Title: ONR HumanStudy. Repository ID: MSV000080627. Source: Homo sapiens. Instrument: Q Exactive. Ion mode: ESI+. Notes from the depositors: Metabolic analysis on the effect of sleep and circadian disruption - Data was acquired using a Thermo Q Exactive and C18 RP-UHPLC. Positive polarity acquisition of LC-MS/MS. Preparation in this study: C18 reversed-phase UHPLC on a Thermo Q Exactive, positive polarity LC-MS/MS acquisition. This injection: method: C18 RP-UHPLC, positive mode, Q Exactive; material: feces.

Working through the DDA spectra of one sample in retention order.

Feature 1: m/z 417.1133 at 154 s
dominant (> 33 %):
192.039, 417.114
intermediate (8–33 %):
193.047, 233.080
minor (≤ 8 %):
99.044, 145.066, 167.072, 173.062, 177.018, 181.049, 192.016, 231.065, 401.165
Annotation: Unknown.

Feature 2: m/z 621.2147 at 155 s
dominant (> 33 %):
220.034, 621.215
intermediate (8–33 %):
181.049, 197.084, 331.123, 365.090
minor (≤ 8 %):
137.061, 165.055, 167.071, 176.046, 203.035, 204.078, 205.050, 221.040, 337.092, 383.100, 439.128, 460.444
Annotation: C28H38NaO14+; most likely C28H38O14 as [M+Na]+. No structure assigned.
Peaks:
- 621.215: C28H38NaO14+ (precursor)
- 383.100: C17H19O10+
- 365.090: C10H21O14+
- 331.123: C11H23O11+
- 205.050: C11H9O4+
- 181.049: C9H9O4+
- 167.071: C9H11O3+
- 165.055: C9H9O3+

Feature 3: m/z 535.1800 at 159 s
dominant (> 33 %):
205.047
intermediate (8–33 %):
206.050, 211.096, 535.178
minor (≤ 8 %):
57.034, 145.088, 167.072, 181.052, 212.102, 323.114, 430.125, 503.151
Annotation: Unknown.

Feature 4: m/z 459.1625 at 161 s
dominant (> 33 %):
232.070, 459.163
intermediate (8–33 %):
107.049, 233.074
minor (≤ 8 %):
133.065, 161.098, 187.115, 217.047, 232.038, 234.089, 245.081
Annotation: C22H28NaO9+; most likely C22H28O9 as [M+Na]+. No structure assigned.
Structure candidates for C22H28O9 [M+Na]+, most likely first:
- COc1cc(C(O)C(CO)Oc2c(OC)cc(C=CCO)cc2OC)cc(OC)c1O: 0.49
- something else: 0.51
Peaks:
- 459.163: C22H28NaO9+ (precursor)
- 217.047: C10H10NaO4+
- 133.065: C9H9O+
- 107.049: C7H7O+

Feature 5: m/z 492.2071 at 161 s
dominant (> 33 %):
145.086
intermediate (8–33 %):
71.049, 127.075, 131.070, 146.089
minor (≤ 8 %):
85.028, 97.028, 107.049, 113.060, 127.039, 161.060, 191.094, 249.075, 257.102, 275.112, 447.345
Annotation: C21H34NO12+; most likely C21H30O12 as [M+NH4]+. No structure assigned.
Peaks:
- 145.086: C7H13O3+
- 131.070: C6H11O3+
- 127.075: C7H11O2+
- 113.060: C6H9O2+
- 71.049: C4H7O+

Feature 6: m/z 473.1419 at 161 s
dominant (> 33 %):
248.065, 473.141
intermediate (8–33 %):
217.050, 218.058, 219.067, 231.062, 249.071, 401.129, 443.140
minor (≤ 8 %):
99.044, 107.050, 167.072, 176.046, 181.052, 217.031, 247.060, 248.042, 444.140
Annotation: Composition C22H26NaO10+; not identified further.
Peaks:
- 473.141: C22H26NaO10+ (precursor)
- 247.060: C13H11O5+
- 231.062: C11H12NaO4+
- 219.067: C12H11O4+
- 217.050: C12H9O4+
- 107.050: C7H7O+
- 99.044: C5H7O2+

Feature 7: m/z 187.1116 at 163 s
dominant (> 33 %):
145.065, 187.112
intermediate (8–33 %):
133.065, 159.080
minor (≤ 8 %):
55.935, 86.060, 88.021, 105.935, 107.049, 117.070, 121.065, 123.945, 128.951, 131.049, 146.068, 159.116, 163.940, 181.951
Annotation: Composition C13H15O+; not identified further. May be an in-source fragment.
Peaks:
- 187.112: C13H15O+ (precursor)
- 159.116: C12H15+ loss of CO
- 159.080: C11H11O+ loss of C2H4
- 145.065: C10H9O+ loss of C3H6
- 133.065: C9H9O+ loss of C4H6
- 131.049: C9H7O+ loss of C4H8
- 121.065: C8H9O+ loss of C5H6
- 117.070: C9H9+ loss of C4H6O
- 107.049: C7H7O+ loss of C6H8

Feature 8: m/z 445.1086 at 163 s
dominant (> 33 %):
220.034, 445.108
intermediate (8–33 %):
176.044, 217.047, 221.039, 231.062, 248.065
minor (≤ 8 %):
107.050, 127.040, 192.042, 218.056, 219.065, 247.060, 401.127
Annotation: C20H22NaO10+; most likely C20H22O10 as [M+Na]+. No structure assigned.
Structure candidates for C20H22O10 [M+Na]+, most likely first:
- COc1cc(C(=O)C(CO)Oc2c(OC)cc(C(=O)O)cc2OC)cc(OC)c1O: 0.49
- something else: 0.51
Peaks:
- 445.108: C20H22NaO10+ (precursor)
- 247.060: C13H11O5+
- 231.062: C11H12NaO4+
- 219.065: C12H11O4+
- 217.047: C10H10NaO4+

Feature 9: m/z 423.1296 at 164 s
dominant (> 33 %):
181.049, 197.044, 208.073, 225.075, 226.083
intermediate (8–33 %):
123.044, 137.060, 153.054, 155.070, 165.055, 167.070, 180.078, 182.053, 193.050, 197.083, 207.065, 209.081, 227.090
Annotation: C20H23O10+; most likely C20H22O10 as [M+H]+. No structure assigned.
Structure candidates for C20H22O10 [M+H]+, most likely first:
- COc1cc(C(=O)C(CO)Oc2c(OC)cc(C(=O)O)cc2OC)cc(OC)c1O: 0.47
- something else: 0.53
Peaks:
- 227.090: C11H15O5+
- 225.075: C11H13O5+
- 209.081: C11H13O4+
- 207.065: C11H11O4+
- 197.044: C9H9O5+
- 193.050: C10H9O4+
- 181.049: C9H9O4+
- 167.070: C9H11O3+
- 165.055: C9H9O3+
- 155.070: C8H11O3+
- 153.054: C8H9O3+
- 137.060: C8H9O2+
- 123.044: C7H7O2+

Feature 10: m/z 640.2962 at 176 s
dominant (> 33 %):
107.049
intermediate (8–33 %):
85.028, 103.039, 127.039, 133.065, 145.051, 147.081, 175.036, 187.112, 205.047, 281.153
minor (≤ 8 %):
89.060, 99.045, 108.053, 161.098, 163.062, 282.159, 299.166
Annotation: C31H46NO13+; most likely C31H42O13 as [M+NH4]+. No structure assigned.
Peaks:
- 281.153: C19H21O2+
- 187.112: C13H15O+
- 147.081: C10H11O+
- 133.065: C9H9O+
- 127.039: C6H7O3+
- 107.049: C7H7O+
- 103.039: C4H7O3+
- 85.028: C4H5O2+

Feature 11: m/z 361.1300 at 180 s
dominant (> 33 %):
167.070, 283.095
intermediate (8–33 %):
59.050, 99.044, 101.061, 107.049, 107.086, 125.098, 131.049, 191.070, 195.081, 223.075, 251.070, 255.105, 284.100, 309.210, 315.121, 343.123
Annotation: C19H21O7+; most likely C19H20O7 as [M+H]+. No structure assigned.
Structure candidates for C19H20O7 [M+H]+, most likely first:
- COc1cc(C2Oc3c(OC)cc(C=O)cc3C2CO)cc(OC)c1O: 0.15
- something else: 0.85
Peaks:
- 315.121: C18H19O5+ loss of CH2O2
- 283.095: C17H15O4+ loss of C2H6O3
- 251.070: C16H11O3+
- 223.075: C15H11O2+
- 195.081: C14H11O+
- 191.070: C11H11O3+
- 167.070: C9H11O3+
- 131.049: C9H7O+
- 107.086: C8H11+
- 107.049: C7H7O+
- 101.061: C5H9O2+
- 99.044: C5H7O2+
- 59.050: C3H7O+

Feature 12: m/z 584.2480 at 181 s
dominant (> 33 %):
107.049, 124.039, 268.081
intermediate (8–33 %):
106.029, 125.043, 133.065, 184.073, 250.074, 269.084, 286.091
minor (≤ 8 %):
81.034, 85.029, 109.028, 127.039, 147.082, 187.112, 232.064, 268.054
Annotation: Composition C31H38NO10+; not identified further.
Peaks:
- 286.091: C12H16NO7+
- 268.081: C12H14NO6+
- 187.112: C13H15O+
- 133.065: C9H9O+
- 127.039: C6H7O3+
- 124.039: C6H6NO2+
- 109.028: C6H5O2+
- 107.049: C7H7O+
- 106.029: C6H4NO+
- 81.034: C5H5O+

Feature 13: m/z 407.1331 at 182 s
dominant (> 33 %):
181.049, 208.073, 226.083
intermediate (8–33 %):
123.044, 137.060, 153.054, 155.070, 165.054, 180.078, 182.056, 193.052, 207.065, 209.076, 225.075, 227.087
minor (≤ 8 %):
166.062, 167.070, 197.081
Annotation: C20H23O9+; most likely C20H22O9 as [M+H]+. No structure assigned.
Structure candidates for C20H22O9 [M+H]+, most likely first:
- COc1cc(C(=O)C(CO)Oc2c(OC)cc(C=O)cc2OC)cc(OC)c1O (in silico): 0.13
- something else: 0.87
Peaks:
- 225.075: C11H13O5+
- 207.065: C11H11O4+
- 197.081: C10H13O4+
- 181.049: C9H9O4+
- 167.070: C9H11O3+
- 165.054: C9H9O3+
- 155.070: C8H11O3+
- 153.054: C8H9O3+
- 137.060: C8H9O2+
- 123.044: C7H7O2+

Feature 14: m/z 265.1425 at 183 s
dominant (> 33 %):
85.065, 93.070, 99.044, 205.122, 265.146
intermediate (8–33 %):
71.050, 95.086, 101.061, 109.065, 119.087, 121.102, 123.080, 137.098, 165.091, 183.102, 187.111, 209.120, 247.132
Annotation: Composition C15H21O4+; not identified further.
Peaks:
- 265.146: C15H21O4+ (precursor)
- 247.132: C15H19O3+ loss of H2O
- 205.122: C13H17O2+ loss of C2H4O2
- 187.111: C13H15O+ loss of C2H6O3
- 183.102: C10H15O3+ loss of C5H6O
- 165.091: C10H13O2+
- 123.080: C8H11O+
- 121.102: C9H13+
- 119.087: C9H11+
- 109.065: C7H9O+
- 101.061: C5H9O2+
- 99.044: C5H7O2+
- 95.086: C7H11+
- 93.070: C7H9+
- 85.065: C5H9O+
- 71.050: C4H7O+

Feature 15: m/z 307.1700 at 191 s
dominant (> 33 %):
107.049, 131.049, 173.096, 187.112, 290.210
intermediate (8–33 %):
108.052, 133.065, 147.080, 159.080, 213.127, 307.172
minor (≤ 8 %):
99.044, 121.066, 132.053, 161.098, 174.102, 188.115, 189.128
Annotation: Composition C21H23O2+; not identified further.
Peaks:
- 307.172: C21H23O2+ (precursor)
- 213.127: C15H17O+ loss of C6H6O
- 189.128: C13H17O+
- 187.112: C13H15O+
- 173.096: C12H13O+
- 159.080: C11H11O+
- 147.080: C10H11O+
- 133.065: C9H9O+
- 131.049: C9H7O+
- 107.049: C7H7O+
- 99.044: C5H7O2+

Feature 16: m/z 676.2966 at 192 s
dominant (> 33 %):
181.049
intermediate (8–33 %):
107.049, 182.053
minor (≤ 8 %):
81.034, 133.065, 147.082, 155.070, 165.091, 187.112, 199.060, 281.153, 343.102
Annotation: C34H46NO13+; most likely C34H42O13 as [M+NH4]+. No structure assigned.
Structure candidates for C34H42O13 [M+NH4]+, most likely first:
- COc1cc(C(=O)OCC2OC(OC(CCc3ccc(O)cc3)CC(O)CCc3ccc(O)cc3)C(O)C(O)C2O)cc(OC)c1O (in silico): 0.17
- something else: 0.83
Peaks:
- 343.102: C15H19O9+
- 199.060: C9H11O5+
- 187.112: C13H15O+
- 181.049: C9H9O4+
- 155.070: C8H11O3+
- 133.065: C9H9O+
- 107.049: C7H7O+

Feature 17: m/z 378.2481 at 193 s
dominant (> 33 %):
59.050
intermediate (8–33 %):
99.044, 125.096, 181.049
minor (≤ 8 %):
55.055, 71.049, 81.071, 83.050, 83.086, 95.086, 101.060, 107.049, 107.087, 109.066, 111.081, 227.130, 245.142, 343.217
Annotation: C18H36NO7+; most likely C18H32O7 as [M+NH4]+. No structure assigned.
Peaks:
- 181.049: C9H9O4+
- 125.096: C8H13O+
- 111.081: C7H11O+
- 109.066: C7H9O+
- 107.087: C8H11+
- 107.049: C7H7O+
- 101.060: C5H9O2+
- 99.044: C5H7O2+
- 95.086: C7H11+
- 83.086: C6H11+
- 83.050: C5H7O+
- 71.049: C4H7O+
- 59.050: C3H7O+
- 55.055: C4H7+

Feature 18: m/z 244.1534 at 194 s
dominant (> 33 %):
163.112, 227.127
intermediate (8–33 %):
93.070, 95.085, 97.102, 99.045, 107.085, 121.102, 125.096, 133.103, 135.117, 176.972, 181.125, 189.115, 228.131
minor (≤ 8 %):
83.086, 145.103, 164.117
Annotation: C12H22NO4+; most likely C12H18O4 as [M+NH4]+. No structure assigned.
Peaks:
- 227.127: C12H19O4+ loss of NH3
- 163.112: C11H15O+ loss of CH7NO3
- 135.117: C10H15+
- 133.103: C10H13+
- 125.096: C8H13O+
- 121.102: C9H13+
- 107.085: C8H11+
- 99.045: C5H7O2+
- 97.102: C7H13+
- 95.085: C7H11+
- 93.070: C7H9+
- 83.086: C6H11+

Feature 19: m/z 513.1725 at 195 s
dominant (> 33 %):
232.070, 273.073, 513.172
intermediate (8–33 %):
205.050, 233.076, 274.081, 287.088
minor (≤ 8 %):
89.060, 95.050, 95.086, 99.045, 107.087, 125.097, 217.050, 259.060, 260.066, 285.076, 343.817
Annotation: C25H30NaO10+; most likely C25H30O10 as [M+Na]+. No structure assigned.
Peaks:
- 513.172: C25H30NaO10+ (precursor)
- 287.088: C14H16NaO5+
- 273.073: C13H14NaO5+
- 205.050: C11H9O4+
- 99.045: C5H7O2+

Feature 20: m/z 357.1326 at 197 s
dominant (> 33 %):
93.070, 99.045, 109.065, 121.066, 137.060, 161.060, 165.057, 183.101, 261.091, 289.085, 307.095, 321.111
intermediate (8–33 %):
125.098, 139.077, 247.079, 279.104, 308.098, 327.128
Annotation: Composition C20H21O6+; not identified further.
Peaks:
- 321.111: C20H17O4+ loss of 2 H2O
- 307.095: C19H15O4+ loss of CH6O2
- 289.085: C19H13O3+ loss of CH8O3
- 261.091: C18H13O2+ loss of C2H8O4
- 183.101: C10H15O3+
- 161.060: C10H9O2+
- 137.060: C8H9O2+
- 121.066: C8H9O+
- 109.065: C7H9O+
- 99.045: C5H7O2+
- 93.070: C7H9+

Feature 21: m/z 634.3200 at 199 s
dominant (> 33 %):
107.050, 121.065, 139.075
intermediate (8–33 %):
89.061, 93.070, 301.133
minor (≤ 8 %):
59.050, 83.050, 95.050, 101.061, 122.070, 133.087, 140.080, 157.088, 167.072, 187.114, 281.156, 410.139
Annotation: C33H48NO11+; most likely C33H44O11 as [M+NH4]+. No structure assigned.
Peaks:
- 139.075: C8H11O2+
- 133.087: C6H13O3+
- 121.065: C8H9O+
- 107.050: C7H7O+
- 95.050: C6H7O+
- 93.070: C7H9+
- 89.061: C4H9O2+
- 59.050: C3H7O+

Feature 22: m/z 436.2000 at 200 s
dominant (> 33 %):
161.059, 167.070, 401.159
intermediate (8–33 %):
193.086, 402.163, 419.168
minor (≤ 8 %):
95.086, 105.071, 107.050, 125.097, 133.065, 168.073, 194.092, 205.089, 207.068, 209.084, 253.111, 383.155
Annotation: C22H30NO8+; most likely C22H26O8 as [M+NH4]+. No structure assigned.
Structure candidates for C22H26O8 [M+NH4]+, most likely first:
- 3,4-bis[(4-hydroxy-3,5-dimethoxyphenyl)methyl]oxolan-2-one, COc1cc(CC2COC(=O)C2Cc2cc(OC)c(O)c(OC)c2)cc(OC)c1O (in silico): 0.15
- something else: 0.85
Peaks:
- 419.168: C22H27O8+ loss of NH3
- 401.159: C22H25O7+ loss of H2O + NH3
- 193.086: C11H13O3+
- 167.070: C9H11O3+
- 161.059: C10H9O2+
- 125.097: C8H13O+
- 105.071: C8H9+

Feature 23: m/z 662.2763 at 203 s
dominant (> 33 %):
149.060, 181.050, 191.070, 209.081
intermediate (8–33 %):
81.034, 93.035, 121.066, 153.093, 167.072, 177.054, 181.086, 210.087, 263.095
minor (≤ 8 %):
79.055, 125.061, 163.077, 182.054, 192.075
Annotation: Composition C33H44NO13+; not identified further.
Peaks:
- 209.081: C11H13O4+
- 191.070: C11H11O3+
- 181.086: C10H13O3+
- 181.050: C9H9O4+
- 177.054: C10H9O3+
- 149.060: C9H9O2+
- 125.061: C7H9O2+
- 93.035: C6H5O+
- 81.034: C5H5O+
- 79.055: C6H7+

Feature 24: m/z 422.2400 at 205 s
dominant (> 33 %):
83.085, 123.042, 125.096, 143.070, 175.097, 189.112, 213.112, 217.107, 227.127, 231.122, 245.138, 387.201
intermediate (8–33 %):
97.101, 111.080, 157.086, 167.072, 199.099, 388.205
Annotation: Composition C19H36NO9+; not identified further.
Peaks:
- 387.201: C19H31O8+ loss of H2O + NH3
- 245.138: C12H21O5+
- 231.122: C11H19O5+
- 227.127: C12H19O4+
- 217.107: C10H17O5+
- 213.112: C11H17O4+
- 189.112: C9H17O4+
- 175.097: C8H15O4+
- 157.086: C8H13O3+
- 143.070: C7H11O3+
- 125.096: C8H13O+
- 111.080: C7H11O+
- 97.101: C7H13+
- 83.085: C6H11+

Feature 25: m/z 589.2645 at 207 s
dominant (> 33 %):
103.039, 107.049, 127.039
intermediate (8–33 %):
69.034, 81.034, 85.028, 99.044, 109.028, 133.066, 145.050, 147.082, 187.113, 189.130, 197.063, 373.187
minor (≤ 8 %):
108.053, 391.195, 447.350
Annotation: Composition C31H41O11+; not identified further.
Peaks:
- 391.195: C18H31O9+
- 373.187: C18H29O8+
- 187.113: C13H15O+
- 145.050: C6H9O4+
- 127.039: C6H7O3+
- 109.028: C6H5O2+
- 107.049: C7H7O+
- 103.039: C4H7O3+
- 99.044: C5H7O2+
- 85.028: C4H5O2+
- 81.034: C5H5O+
- 69.034: C4H5O+

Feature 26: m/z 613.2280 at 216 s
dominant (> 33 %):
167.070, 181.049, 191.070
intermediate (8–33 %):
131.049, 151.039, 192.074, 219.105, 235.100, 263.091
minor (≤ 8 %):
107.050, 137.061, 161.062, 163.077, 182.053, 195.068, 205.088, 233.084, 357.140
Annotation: C32H37O12+; most likely C32H36O12 as [M+H]+. No structure assigned. Class: Furanoid lignans.
Peaks:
- 357.140: C13H25O11+
- 263.091: C14H15O5+
- 191.070: C11H11O3+
- 181.049: C9H9O4+
- 167.070: C9H11O3+
- 151.039: C8H7O3+
- 131.049: C9H7O+
- 107.050: C7H7O+

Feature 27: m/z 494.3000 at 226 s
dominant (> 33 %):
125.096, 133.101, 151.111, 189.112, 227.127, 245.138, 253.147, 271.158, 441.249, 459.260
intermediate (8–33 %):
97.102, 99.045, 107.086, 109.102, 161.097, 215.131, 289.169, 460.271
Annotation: Composition C23H44NO10+; not identified further.
Peaks:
- 459.260: C23H39O9+ loss of H2O + NH3
- 441.249: C23H37O8+ loss of 2 H2O + NH3
- 245.138: C12H21O5+
- 227.127: C12H19O4+
- 189.112: C9H17O4+
- 161.097: C11H13O+
- 151.111: C10H15O+
- 133.101: C10H13+
- 125.096: C8H13O+
- 109.102: C8H13+
- 107.086: C8H11+
- 99.045: C5H7O2+
- 97.102: C7H13+

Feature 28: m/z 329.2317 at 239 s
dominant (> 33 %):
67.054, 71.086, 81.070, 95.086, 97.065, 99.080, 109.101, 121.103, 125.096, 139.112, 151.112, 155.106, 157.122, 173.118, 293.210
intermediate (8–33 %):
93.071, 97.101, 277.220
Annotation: Composition C18H33O5+; not identified further.
Peaks:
- 293.210: C18H29O3+ loss of 2 H2O
- 173.118: C9H17O3+
- 157.122: C9H17O2+
- 155.106: C9H15O2+
- 151.112: C10H15O+
- 139.112: C9H15O+
- 125.096: C8H13O+
- 109.101: C8H13+
- 99.080: C6H11O+
- 97.101: C7H13+
- 97.065: C6H9O+
- 95.086: C7H11+
- 93.071: C7H9+
- 81.070: C6H9+
- 71.086: C5H11+
- 67.054: C5H7+

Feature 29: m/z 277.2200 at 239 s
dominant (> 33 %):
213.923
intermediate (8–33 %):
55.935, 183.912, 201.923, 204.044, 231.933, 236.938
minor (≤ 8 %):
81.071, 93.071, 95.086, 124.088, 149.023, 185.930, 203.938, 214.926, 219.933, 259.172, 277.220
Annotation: Not annotated.
